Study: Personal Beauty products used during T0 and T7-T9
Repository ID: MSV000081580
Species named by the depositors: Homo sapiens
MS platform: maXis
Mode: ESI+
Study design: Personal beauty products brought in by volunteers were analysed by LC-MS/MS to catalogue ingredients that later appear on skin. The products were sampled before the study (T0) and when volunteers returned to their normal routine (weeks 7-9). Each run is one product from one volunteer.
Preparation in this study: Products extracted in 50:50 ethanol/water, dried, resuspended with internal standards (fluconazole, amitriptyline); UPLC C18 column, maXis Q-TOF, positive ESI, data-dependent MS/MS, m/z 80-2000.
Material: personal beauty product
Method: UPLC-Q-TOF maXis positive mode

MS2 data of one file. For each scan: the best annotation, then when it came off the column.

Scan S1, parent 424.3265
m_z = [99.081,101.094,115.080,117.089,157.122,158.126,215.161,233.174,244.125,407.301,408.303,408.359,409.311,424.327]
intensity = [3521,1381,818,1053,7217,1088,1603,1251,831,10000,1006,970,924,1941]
ion = ["C6H11O+","","","","C9H17O2+","","","C12H25O4+","","C21H43O7+ (loss of NH3)","","","","C21H46NO7+ precursor"]
Annotation: Composition C21H46NO7+; not identified further. Another ion of the same compound would help confirm this. Estimated probability 0.93. Retention 5.16 min.

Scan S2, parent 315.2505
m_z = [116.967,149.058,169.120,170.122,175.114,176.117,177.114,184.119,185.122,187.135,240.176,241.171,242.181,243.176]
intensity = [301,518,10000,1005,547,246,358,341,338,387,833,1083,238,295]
ion = ["","","C8H18NaO2+","","","","","","","","","","",""]
Annotation: Composition C16H36NaO4+; not identified further. Another ion of the same compound would help confirm this. Estimated probability 0.96. Retention 3.71 min.

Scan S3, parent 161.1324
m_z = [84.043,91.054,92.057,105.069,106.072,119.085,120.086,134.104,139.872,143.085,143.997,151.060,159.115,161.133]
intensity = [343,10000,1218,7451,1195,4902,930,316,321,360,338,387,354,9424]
ion = ["","C7H7+ (loss of C5H10)","","C8H9+ (loss of C4H8)","","C9H11+ (loss of C3H6)","","","","","","","","C12H17+ precursor"]
Annotation: Composition C12H17+; not identified further. Estimated probability 0.95. Retention 5.01 min.

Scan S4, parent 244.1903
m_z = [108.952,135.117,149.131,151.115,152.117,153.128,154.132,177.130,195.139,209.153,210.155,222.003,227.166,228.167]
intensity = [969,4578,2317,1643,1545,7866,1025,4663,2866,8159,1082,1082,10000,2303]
ion = ["","C10H15+","C11H17+ (loss of C2H9NO3)","","","C10H17O+ (loss of C3H9NO2)","","","C12H19O2+ (loss of CH7NO)","C13H21O2+ (loss of H2O + NH3)","","","C13H23O3+ (loss of NH3)",""]
Annotation: Composition C13H26NO3+; not identified further. Estimated probability 0.98. Retention 5.37 min.

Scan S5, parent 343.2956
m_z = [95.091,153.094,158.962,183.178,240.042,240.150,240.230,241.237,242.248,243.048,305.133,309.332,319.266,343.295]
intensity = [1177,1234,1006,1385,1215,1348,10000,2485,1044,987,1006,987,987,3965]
ion = ["","","","","","","C15H30NO+","","C15H32NO+","","","","","C19H39N2O3+ precursor"]
Annotation: Composition C19H39N2O3+; not identified further. Class: Carboxylic acids and derivatives. Estimated probability 0.95. Retention 4.78 min.
